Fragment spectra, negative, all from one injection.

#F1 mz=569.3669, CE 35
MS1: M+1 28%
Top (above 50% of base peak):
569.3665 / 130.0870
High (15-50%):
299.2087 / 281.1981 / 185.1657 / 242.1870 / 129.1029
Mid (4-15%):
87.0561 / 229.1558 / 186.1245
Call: Likely formula C27H50N6O7 ([M-H]-, ion C27H49N6O7-). Confidence 0.99. Retention 8.3 min.
Peak formulas, by exact mass: m/z 87.0561 C3H7N2O-; m/z 129.1029 C6H13N2O-; m/z 130.0870 C6H12NO2-; m/z 185.1657 C10H21N2O-; m/z 186.1245 C8H16N3O2-; m/z 229.1558 C11H21N2O3-; m/z 242.1870 C12H24N3O2-; m/z 281.1981 C14H25N4O2-; m/z 299.2087 C14H27N4O3-; m/z 569.3665 precursor

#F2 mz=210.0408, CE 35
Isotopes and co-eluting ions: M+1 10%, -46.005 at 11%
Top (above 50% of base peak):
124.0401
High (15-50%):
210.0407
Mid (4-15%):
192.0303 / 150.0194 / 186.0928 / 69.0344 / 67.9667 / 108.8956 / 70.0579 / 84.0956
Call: Ion formula C9H8NO5-; adduct and structure open. Likely class: Benzene and substituted derivatives. Confidence 1.00. Retention 6.7 min.
Peak formulas, by exact mass: m/z 69.0344 C4H5O-; m/z 124.0401 C6H6NO2- loss of C3H2O3; m/z 150.0194 C7H4NO3- loss of C2H4O2; m/z 192.0303 C9H6NO4- loss of H2O; m/z 210.0407 precursor

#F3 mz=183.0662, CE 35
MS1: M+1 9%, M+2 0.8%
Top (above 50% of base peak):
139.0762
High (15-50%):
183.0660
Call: Likely formula C9H12O4 ([M-H]-, ion C9H11O4-). Confidence 0.99. Retention 7.8 min.
Structure candidates for C9H12O4 [M-H]-, most likely first: bicyclo[2.2.1]heptane-2,3-dicarboxylic acid, O=C(O)C1C2CCC(C2)C1C(=O)O, p=21%; 1-methylcyclohex-4-ene-1,2-dicarboxylic acid, CC1(C(=O)O)CC=CCC1C(=O)O, p=3%; other, p=76%
Peak formulas, by exact mass: m/z 139.0762 C8H11O2- loss of CO2; m/z 183.0660 precursor

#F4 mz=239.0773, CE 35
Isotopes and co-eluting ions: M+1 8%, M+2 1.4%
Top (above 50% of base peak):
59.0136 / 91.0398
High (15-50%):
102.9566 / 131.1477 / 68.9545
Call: Ion formula C8H15O8-; adduct and structure open. Confidence 1.00. Retention 6.5 min.
Peak formulas, by exact mass: m/z 59.0136 C2H3O2-; m/z 91.0398 C3H7O3-

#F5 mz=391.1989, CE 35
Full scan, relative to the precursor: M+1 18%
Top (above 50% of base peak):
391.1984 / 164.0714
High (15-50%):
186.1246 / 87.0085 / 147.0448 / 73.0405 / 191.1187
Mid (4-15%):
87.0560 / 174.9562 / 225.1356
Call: Likely formula C19H28N4O5 ([M-H]-, ion C19H27N4O5-). Confidence 0.98. Retention 7.4 min.
Structure candidates for C19H28N4O5 [M-H]-, most likely first: CC(NC(=O)C(NC(=O)CN)C(C)C)C(=O)NC(Cc1ccccc1)C(=O)O (in silico), p=17%; other, p=83%
Peak formulas, by exact mass: m/z 73.0405 C2H5N2O-; m/z 87.0085 C3H3O3-; m/z 87.0560 C3H7N2O-; m/z 147.0448 C9H7O2-; m/z 164.0714 C9H10NO2-; m/z 186.1246 C8H16N3O2-; m/z 191.1187 C11H15N2O-; m/z 225.1356 C10H17N4O2-; m/z 391.1984 precursor

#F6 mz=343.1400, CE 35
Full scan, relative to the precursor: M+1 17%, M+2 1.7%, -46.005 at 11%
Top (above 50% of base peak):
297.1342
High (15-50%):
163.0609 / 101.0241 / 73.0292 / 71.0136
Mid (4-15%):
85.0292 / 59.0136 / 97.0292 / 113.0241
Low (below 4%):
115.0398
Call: Ion formula C16H23O8-; adduct and structure open. Confidence 1.00. Retention 8.1 min.
Peak formulas, by exact mass: m/z 59.0136 C2H3O2-; m/z 71.0136 C3H3O2-; m/z 73.0292 C3H5O2-; m/z 85.0292 C4H5O2-; m/z 97.0292 C5H5O2-; m/z 101.0241 C4H5O3-; m/z 113.0241 C5H5O3-; m/z 163.0609 C6H11O5-; m/z 297.1342 C15H21O6- loss of CH2O2

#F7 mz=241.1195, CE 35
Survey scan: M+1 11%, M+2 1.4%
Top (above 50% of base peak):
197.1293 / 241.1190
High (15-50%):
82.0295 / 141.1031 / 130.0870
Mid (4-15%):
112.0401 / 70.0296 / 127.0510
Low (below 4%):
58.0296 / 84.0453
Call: Likely formula C11H18N2O4 ([M-H]-, ion C11H17N2O4-). Likely class: Carboxylic acids and derivatives. Confidence 0.98. Retention 7.1 min.
Structure candidates for C11H18N2O4 [M-H]-, most likely first: Pyroglutamylleucine, CC(C)CC(NC(=O)C1CCC(=O)N1)C(=O)O, p=41%; PyroglutamylIsoleucine, CCC(C)C(NC(=O)C1CCC(=O)N1)C(=O)O, p=28%; 2-[(5-oxopyrrolidine-2-carbonyl)amino]hexanoic acid, CCCCC(NC(=O)C1CCC(=O)N1)C(=O)O, p=5%; other, p=26%
Peak formulas, by exact mass: m/z 70.0296 C3H4NO-; m/z 82.0295 C4H4NO-; m/z 112.0401 C5H6NO2-; m/z 127.0510 C5H7N2O2-; m/z 130.0870 C6H12NO2-; m/z 141.1031 C7H13N2O-; m/z 197.1293 C10H17N2O2- loss of CO2; m/z 241.1190 precursor

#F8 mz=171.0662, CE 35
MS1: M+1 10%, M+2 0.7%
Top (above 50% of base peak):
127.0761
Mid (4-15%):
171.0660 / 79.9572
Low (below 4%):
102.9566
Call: Likely formula C8H12O4 ([M-H]-, ion C8H11O4-). Confidence 0.99. Retention 8.1 min.
Peak formulas, by exact mass: m/z 127.0761 C7H11O2- loss of CO2; m/z 171.0660 precursor

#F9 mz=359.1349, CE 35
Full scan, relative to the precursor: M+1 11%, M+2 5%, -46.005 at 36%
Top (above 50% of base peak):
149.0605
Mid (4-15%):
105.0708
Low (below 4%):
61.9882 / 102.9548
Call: Ion formula C16H23O9-; adduct and structure open. Confidence 0.97. Retention 8.4 min.
Peak formulas, by exact mass: m/z 105.0708 C8H9-; m/z 149.0605 C9H9O2-

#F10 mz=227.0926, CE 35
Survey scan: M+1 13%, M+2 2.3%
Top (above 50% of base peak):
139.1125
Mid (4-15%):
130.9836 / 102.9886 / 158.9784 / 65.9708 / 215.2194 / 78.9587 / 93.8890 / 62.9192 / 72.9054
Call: Likely formula C11H16O5 ([M-H]-, ion C11H15O5-). Confidence 0.95. Retention 8.1 min.
Peak formulas, by exact mass: m/z 139.1125 C9H15O- loss of C2O4

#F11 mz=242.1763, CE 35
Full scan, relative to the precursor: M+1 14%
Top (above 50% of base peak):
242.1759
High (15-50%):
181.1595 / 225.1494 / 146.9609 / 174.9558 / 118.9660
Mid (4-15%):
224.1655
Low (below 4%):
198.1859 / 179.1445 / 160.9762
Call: Likely formula C13H25NO3 ([M-H]-, ion C13H24NO3-). Likely class: Fatty Acyls. Confidence 0.93. Retention 9.2 min.
Structure candidates for C13H25NO3 [M-H]-, most likely first: 13-amino-13-oxotridecanoic acid, NC(=O)CCCCCCCCCCCC(=O)O (in silico), p=18%; other, p=82%
Peak formulas, by exact mass: m/z 181.1595 C12H21O- loss of CH3NO2; m/z 198.1859 C12H24NO- loss of CO2; m/z 224.1655 C13H22NO2- loss of H2O; m/z 225.1494 C13H21O3- loss of NH3; m/z 242.1759 precursor

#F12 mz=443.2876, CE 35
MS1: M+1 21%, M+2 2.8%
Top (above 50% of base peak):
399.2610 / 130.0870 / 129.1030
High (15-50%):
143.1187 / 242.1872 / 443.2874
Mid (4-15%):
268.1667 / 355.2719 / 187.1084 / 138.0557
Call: Likely formula C21H40N4O6 ([M-H]-, ion C21H39N4O6-). Confidence 0.99. Retention 7.9 min.
Peak formulas, by exact mass: m/z 129.1030 C6H13N2O-; m/z 130.0870 C6H12NO2-; m/z 138.0557 C7H8NO2-; m/z 143.1187 C7H15N2O-; m/z 187.1084 C8H15N2O3-; m/z 242.1872 C12H24N3O2-; m/z 268.1667 C13H22N3O3-; m/z 399.2610 C19H35N4O5- loss of C2H4O; m/z 443.2874 precursor

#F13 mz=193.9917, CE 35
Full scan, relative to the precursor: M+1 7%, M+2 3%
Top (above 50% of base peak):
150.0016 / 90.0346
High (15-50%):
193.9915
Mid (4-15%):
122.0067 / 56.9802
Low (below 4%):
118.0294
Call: Likely formula C8H5NO3S ([M-H]-, ion C8H4NO3S-). Confidence 0.98. Retention 9.3 min.
Peak formulas, by exact mass: m/z 56.9802 C2HS-; m/z 90.0346 C6H4N-; m/z 122.0067 C6H4NS- loss of C2O3; m/z 150.0016 C7H4NOS- loss of CO2; m/z 193.9915 precursor

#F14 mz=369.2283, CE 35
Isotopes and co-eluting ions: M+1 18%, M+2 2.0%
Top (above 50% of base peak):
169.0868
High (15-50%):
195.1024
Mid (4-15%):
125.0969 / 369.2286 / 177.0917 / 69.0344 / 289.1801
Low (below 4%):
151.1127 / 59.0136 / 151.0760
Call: [M-H]- of TXB2 (C20H34O6); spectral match. CCCCCC(O)C=CC1OC(O)CC(O)C1CC=CCCCC(=O)O. Retention 9.3 min.
Peak formulas, by exact mass: m/z 59.0136 C2H3O2- acetate or sugar cross-ring ion; m/z 69.0344 C4H5O-; m/z 125.0969 C8H13O-; m/z 151.0760 C9H11O2-; m/z 151.1127 C10H15O-; m/z 169.0868 C9H13O3-; m/z 177.0917 C11H13O2-; m/z 195.1024 C11H15O3-; m/z 289.1801 C18H25O3- loss of C2H8O3; m/z 369.2286 precursor

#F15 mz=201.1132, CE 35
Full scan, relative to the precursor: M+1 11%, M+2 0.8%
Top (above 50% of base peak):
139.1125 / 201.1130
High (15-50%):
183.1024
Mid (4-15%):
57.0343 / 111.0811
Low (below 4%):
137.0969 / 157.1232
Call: C10H18O4, seen as [M-H]-. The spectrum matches Sebacic acid, O=C(O)CCCCCCCCC(=O)O (MSI level 2). Lipid shorthand: FA 10:1;O2. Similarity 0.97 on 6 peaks. Retention 8.8 min.
Peak formulas, by exact mass: m/z 57.0343 C3H5O-; m/z 111.0811 C7H11O- loss of C3H6O3; m/z 137.0969 C9H13O- loss of CH2O2 + H2O; m/z 139.1125 C9H15O- loss of CH2O3; m/z 157.1232 C9H17O2- loss of CO2; m/z 183.1024 C10H15O3- loss of H2O; m/z 201.1130 precursor

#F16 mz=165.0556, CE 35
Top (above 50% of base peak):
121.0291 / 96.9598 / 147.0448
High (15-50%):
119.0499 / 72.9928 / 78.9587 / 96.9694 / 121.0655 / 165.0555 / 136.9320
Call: Ion formula C9H9O3-; adduct and structure open. Likely class: Phenylpropanoic acids. Confidence 1.00. Retention 7.6 min.
Peak formulas, by exact mass: m/z 72.9928 C2HO3- loss of C7H8; m/z 119.0499 C8H7O- loss of CH2O2; m/z 121.0291 C7H5O2- loss of C2H4O; m/z 121.0655 C8H9O- loss of CO2; m/z 147.0448 C9H7O2- loss of H2O; m/z 165.0555 precursor

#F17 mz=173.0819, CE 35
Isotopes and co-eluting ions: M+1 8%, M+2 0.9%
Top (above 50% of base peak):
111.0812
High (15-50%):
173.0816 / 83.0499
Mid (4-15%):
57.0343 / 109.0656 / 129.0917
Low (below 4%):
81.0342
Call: Suberic acid, C8H14O4, [M-H]-, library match (level 2). SMILES O=C(O)CCCCCCC(=O)O In shorthand, FA 8:1;O2. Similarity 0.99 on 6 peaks. Retention 7.8 min.
Peak formulas, by exact mass: m/z 57.0343 C3H5O-; m/z 81.0342 C5H5O- loss of C3H8O3; m/z 83.0499 C5H7O- loss of C3H6O3; m/z 109.0656 C7H9O- loss of CH2O2 + H2O; m/z 111.0812 C7H11O- loss of CH2O3; m/z 129.0917 C7H13O2- loss of CO2; m/z 173.0816 precursor

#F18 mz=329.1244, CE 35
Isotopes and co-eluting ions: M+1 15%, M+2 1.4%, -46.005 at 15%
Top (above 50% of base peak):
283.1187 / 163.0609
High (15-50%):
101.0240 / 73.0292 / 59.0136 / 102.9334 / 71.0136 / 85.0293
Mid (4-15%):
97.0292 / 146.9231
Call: Ion formula C15H21O8-; adduct and structure open. Confidence 1.00. Retention 7.6 min.
Peak formulas, by exact mass: m/z 59.0136 C2H3O2-; m/z 71.0136 C3H3O2-; m/z 73.0292 C3H5O2-; m/z 85.0293 C4H5O2-; m/z 97.0292 C5H5O2-; m/z 101.0240 C4H5O3-; m/z 163.0609 C6H11O5-; m/z 283.1187 C14H19O6- loss of CH2O2

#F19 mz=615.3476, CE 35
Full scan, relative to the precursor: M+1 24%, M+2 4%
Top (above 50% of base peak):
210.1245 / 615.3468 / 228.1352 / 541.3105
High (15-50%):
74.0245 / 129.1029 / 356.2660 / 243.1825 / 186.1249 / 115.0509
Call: Ion formula C26H47N8O9-; adduct and structure open. Likely class: Carboxylic acids and derivatives. Confidence 0.98. Retention 7.1 min.
Peak formulas, by exact mass: m/z 74.0245 C2H4NO2-; m/z 115.0509 C4H7N2O2-; m/z 129.1029 C6H13N2O-; m/z 186.1249 C8H16N3O2-; m/z 210.1245 C10H16N3O2-; m/z 228.1352 C10H18N3O3-; m/z 243.1825 C11H23N4O2-; m/z 356.2660 C17H34N5O3-; m/z 615.3468 precursor

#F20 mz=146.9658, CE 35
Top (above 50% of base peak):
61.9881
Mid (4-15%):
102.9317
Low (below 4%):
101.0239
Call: Unassigned. Retention 7.3 min.

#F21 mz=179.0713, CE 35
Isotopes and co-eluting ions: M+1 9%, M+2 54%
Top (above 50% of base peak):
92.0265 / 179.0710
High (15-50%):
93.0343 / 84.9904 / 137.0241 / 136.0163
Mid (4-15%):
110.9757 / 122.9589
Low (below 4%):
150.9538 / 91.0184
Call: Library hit: Propylparaben; C10H12O3; [M-H]-; CCCOC(=O)c1ccc(O)cc1. Class: Benzenoids > Benzene and substituted derivatives. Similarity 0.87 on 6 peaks. Retention 9.1 min.
Peak formulas, by exact mass: m/z 92.0265 C6H4O-•; m/z 93.0343 C6H5O- loss of C4H6O2; m/z 136.0163 C7H4O3-•; m/z 137.0241 C7H5O3- loss of C3H6; m/z 179.0710 precursor

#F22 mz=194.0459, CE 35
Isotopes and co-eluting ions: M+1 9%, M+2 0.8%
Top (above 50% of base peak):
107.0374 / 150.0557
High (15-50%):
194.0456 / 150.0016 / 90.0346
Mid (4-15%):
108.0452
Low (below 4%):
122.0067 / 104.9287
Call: Ion formula C9H8NO4-; adduct and structure open. Likely class: Benzene and substituted derivatives. Confidence 1.00. Retention 7.7 min.
Peak formulas, by exact mass: m/z 90.0346 C6H4N-; m/z 107.0374 C6H5NO-•; m/z 108.0452 C6H6NO- loss of C3H2O3; m/z 150.0557 C8H8NO2- loss of CO2; m/z 194.0456 precursor

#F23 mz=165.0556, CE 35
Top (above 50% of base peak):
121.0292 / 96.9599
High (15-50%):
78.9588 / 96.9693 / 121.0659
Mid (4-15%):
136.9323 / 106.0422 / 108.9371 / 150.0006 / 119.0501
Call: Ion formula C9H9O3-; adduct and structure open. Confidence 1.00. Retention 7.2 min.
Peak formulas, by exact mass: m/z 119.0501 C8H7O- loss of CH2O2; m/z 121.0292 C7H5O2- loss of C2H4O; m/z 121.0659 C8H9O- loss of CO2

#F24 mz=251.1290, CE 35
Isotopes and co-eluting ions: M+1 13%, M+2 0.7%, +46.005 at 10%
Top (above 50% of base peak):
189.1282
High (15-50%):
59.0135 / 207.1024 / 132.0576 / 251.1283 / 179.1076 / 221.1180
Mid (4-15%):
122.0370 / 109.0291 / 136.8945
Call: Ion formula C14H19O4-; adduct and structure open. Confidence 1.00. Retention 9.3 min.
Peak formulas, by exact mass: m/z 59.0135 C2H3O2-; m/z 109.0291 C6H5O2-; m/z 122.0370 C7H6O2-•; m/z 132.0576 C9H8O-•; m/z 179.1076 C11H15O2- loss of C3H4O2; m/z 189.1282 C13H17O- loss of CH2O3; m/z 207.1024 C12H15O3- loss of C2H4O; m/z 221.1180 C13H17O3- loss of CH2O; m/z 251.1283 precursor

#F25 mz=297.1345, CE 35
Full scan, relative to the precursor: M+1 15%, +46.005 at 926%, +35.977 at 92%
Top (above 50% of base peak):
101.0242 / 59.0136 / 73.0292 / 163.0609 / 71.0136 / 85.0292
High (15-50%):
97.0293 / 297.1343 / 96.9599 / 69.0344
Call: Ion formula C15H21O6-; adduct and structure open. Confidence 1.00. Retention 8.1 min.
Peak formulas, by exact mass: m/z 59.0136 C2H3O2-; m/z 69.0344 C4H5O-; m/z 71.0136 C3H3O2-; m/z 73.0292 C3H5O2-; m/z 85.0292 C4H5O2-; m/z 97.0293 C5H5O2-; m/z 101.0242 C4H5O3-; m/z 163.0609 C6H11O5-; m/z 297.1343 precursor

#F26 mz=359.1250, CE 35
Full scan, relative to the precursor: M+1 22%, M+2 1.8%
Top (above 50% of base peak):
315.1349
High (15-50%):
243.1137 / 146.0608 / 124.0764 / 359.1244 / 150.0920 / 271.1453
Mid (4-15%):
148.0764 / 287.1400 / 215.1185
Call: Likely formula C18H20N2O6 ([M-H]-, ion C18H19N2O6-). Likely class: Tetrapyrroles and derivatives. Confidence 0.98. Retention 8.5 min.
Structure candidates for C18H20N2O6 [M-H]-, most likely first: CC1=C(CCC(=O)O)C(=Cc2[nH]c(C=O)c(C)c2CCC(=O)O)NC1=O (in silico), p=12%; other, p=88%
Peak formulas, by exact mass: m/z 124.0764 C7H10NO-; m/z 146.0608 C9H8NO-; m/z 148.0764 C9H10NO-; m/z 150.0920 C9H12NO-; m/z 215.1185 C13H15N2O-; m/z 243.1137 C14H15N2O2-; m/z 271.1453 C16H19N2O2- loss of C2O4; m/z 287.1400 C16H19N2O3- loss of C2O3; m/z 315.1349 C17H19N2O4- loss of CO2; m/z 359.1244 precursor

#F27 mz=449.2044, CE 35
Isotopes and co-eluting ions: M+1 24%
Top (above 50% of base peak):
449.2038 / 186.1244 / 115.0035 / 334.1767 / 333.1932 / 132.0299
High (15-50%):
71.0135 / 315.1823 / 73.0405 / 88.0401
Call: Likely formula C21H30N4O7 ([M-H]-, ion C21H29N4O7-). Likely class: Polypeptides. Confidence 0.99. Retention 7.9 min.
Peak formulas, by exact mass: m/z 71.0135 C3H3O2-; m/z 73.0405 C2H5N2O-; m/z 88.0401 C3H6NO2-; m/z 115.0035 C4H3O4-; m/z 132.0299 C4H6NO4-; m/z 186.1244 C8H16N3O2-; m/z 315.1823 C17H23N4O2-; m/z 333.1932 C17H25N4O3-; m/z 334.1767 C17H24N3O4-; m/z 449.2038 precursor

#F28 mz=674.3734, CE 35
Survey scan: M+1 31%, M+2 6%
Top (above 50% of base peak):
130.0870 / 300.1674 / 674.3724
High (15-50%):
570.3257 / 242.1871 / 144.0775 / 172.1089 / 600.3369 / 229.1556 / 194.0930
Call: Ion formula C29H52N7O11-; adduct and structure open. Likely class: Polypeptides. Confidence 0.96. Retention 7.7 min.
Peak formulas, by exact mass: m/z 130.0870 C6H12NO2-; m/z 144.0775 C5H10N3O2-; m/z 172.1089 C7H14N3O2-; m/z 194.0930 C9H12N3O2-; m/z 229.1556 C11H21N2O3-; m/z 242.1871 C12H24N3O2-; m/z 300.1674 C12H22N5O4-; m/z 600.3369 C28H48N4O10-•; m/z 674.3724 precursor

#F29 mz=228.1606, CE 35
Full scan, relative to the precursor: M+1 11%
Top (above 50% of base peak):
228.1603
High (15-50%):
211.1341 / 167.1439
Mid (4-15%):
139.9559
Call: Ion formula C12H22NO3-; adduct and structure open. Confidence 0.97. Retention 9.0 min.
Peak formulas, by exact mass: m/z 167.1439 C11H19O- loss of CH3NO2; m/z 211.1341 C12H19O3- loss of NH3; m/z 228.1603 precursor

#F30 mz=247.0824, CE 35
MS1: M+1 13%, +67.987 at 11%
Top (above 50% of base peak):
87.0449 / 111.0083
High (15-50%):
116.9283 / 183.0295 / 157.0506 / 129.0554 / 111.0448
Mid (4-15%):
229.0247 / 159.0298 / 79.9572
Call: Likely formula C10H16O7 ([M-H]-, ion C10H15O7-). Likely class: Carboxylic acids and derivatives. Confidence 0.98. Retention 7.8 min.
Structure candidates for C10H16O7 [M-H]-, most likely first: CCOC(=O)CC(O)(CC(=O)OCC)C(=O)O, p=49%; 5-ethoxy-3-ethoxycarbonyl-3-hydroxy-5-oxopentanoic acid, CCOC(=O)CC(O)(CC(=O)O)C(=O)OCC, p=19%; other, p=32%
Peak formulas, by exact mass: m/z 87.0449 C4H7O2-; m/z 111.0083 C5H3O3-; m/z 111.0448 C6H7O2-; m/z 129.0554 C6H9O3-; m/z 157.0506 C7H9O4- loss of C3H6O3; m/z 159.0298 C6H7O5- loss of C4H8O2; m/z 183.0295 C8H7O5- loss of C2H8O2

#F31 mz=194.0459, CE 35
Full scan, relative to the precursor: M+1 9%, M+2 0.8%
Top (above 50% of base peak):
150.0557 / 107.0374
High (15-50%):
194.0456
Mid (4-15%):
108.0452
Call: C9H9NO4, seen as [M-H]-; assigned to N-Acetyl Mesalazine, CC(=O)Nc1ccc(O)c(C(=O)O)c1. Likely class: Benzene and substituted derivatives. Confidence 0.96. Retention 6.8 min.
Structure candidates for C9H9NO4 [M-H]-, most likely first: N-Acetyl Mesalazine, CC(=O)Nc1ccc(O)c(C(=O)O)c1, p=96%; other, p=4%
Peak formulas, by exact mass: m/z 107.0374 C6H5NO-•; m/z 108.0452 C6H6NO- loss of C3H2O3; m/z 150.0557 C8H8NO2- loss of CO2; m/z 194.0456 precursor

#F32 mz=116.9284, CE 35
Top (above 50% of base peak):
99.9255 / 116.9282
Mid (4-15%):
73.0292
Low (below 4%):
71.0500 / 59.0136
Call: Unassigned. Retention 7.1 min.

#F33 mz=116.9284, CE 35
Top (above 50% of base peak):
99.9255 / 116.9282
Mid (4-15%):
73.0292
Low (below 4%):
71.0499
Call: Unknown. Retention 7.0 min.

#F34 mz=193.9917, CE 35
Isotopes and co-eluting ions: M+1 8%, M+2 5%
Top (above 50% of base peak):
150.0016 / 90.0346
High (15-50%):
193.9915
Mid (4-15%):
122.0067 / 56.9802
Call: Likely formula C8H5NO3S ([M-H]-, ion C8H4NO3S-). Confidence 0.98. Retention 8.8 min.
Peak formulas, by exact mass: m/z 56.9802 C2HS-; m/z 90.0346 C6H4N-; m/z 122.0067 C6H4NS- loss of C2O3; m/z 150.0016 C7H4NOS- loss of CO2; m/z 193.9915 precursor

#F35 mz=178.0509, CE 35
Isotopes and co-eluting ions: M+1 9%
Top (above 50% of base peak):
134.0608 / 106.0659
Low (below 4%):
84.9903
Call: Likely formula C9H9NO3 ([M-H]-, ion C9H8NO3-). Confidence 0.92. Retention 8.7 min.
Peak formulas, by exact mass: m/z 106.0659 C7H8N- loss of C2O3; m/z 134.0608 C8H8NO- loss of CO2

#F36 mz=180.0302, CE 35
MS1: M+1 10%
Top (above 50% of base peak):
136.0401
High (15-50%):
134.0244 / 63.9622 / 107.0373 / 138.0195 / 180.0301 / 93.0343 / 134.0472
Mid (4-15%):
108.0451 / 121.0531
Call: Ion formula C8H6NO4-; adduct and structure open. Confidence 1.00. Retention 7.1 min.
Peak formulas, by exact mass: m/z 93.0343 C6H5O- loss of C2HNO3; m/z 107.0373 C6H5NO-•; m/z 108.0451 C6H6NO- loss of C2O3; m/z 134.0244 C7H4NO2- loss of CH2O2; m/z 136.0401 C7H6NO2- loss of CO2; m/z 138.0195 C6H4NO3- loss of C2H2O; m/z 180.0301 precursor

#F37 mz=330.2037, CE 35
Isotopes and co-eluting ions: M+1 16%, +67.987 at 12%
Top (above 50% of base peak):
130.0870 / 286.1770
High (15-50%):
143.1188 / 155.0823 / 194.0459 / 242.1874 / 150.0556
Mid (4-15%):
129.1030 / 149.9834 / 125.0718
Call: Likely formula C15H29N3O5 ([M-H]-, ion C15H28N3O5-). Confidence 0.98. Retention 7.1 min.
Structure candidates for C15H29N3O5 [M-H]-, most likely first: Val-Thr-Ile, CCC(C)C(NC(=O)C(NC(=O)C(N)C(C)C)C(C)O)C(=O)O, p=12%; Val-Thr-Leu, CC(C)CC(NC(=O)C(NC(=O)C(N)C(C)C)C(C)O)C(=O)O, p=7%; other, p=81%
Peak formulas, by exact mass: m/z 125.0718 C6H9N2O-; m/z 129.1030 C6H13N2O-; m/z 130.0870 C6H12NO2-; m/z 143.1188 C7H15N2O-; m/z 150.0556 C8H8NO2-; m/z 155.0823 C7H11N2O2-; m/z 242.1874 C12H24N3O2- loss of C3H4O3; m/z 286.1770 C13H24N3O4- loss of C2H4O

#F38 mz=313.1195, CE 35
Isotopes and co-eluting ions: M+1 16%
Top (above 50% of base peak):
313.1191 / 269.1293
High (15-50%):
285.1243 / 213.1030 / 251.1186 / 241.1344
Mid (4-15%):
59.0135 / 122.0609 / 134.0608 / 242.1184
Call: Likely formula C17H18N2O4 ([M-H]-, ion C17H17N2O4-). Confidence 0.96. Retention 9.2 min.
Structure candidates for C17H18N2O4 [M-H]-, most likely first: C=CC1=C(C)C(=O)NC1=Cc1[nH]c(C=O)c(CCC(=O)O)c1C, p=29%; C=CC1=C(C)C(=Cc2[nH]c(C=O)c(CCC(=O)O)c2C)NC1=O, p=15%; other, p=56%
Peak formulas, by exact mass: m/z 59.0135 C2H3O2-; m/z 122.0609 C7H8NO-; m/z 134.0608 C8H8NO-; m/z 213.1030 C13H13N2O-; m/z 241.1344 C15H17N2O- loss of C2O3; m/z 242.1184 C15H16NO2- loss of C2HNO2; m/z 251.1186 C16H15N2O- loss of CH2O3; m/z 269.1293 C16H17N2O2- loss of CO2; m/z 285.1243 C16H17N2O3- loss of CO; m/z 313.1191 precursor

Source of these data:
Source: Homo sapiens
Mass spectrometer: Thermo Fusion Tribrid Orbitrap
Material: colon biopsy
Clinical group: ulcerative colitis
Treatment: before FMT-AID
This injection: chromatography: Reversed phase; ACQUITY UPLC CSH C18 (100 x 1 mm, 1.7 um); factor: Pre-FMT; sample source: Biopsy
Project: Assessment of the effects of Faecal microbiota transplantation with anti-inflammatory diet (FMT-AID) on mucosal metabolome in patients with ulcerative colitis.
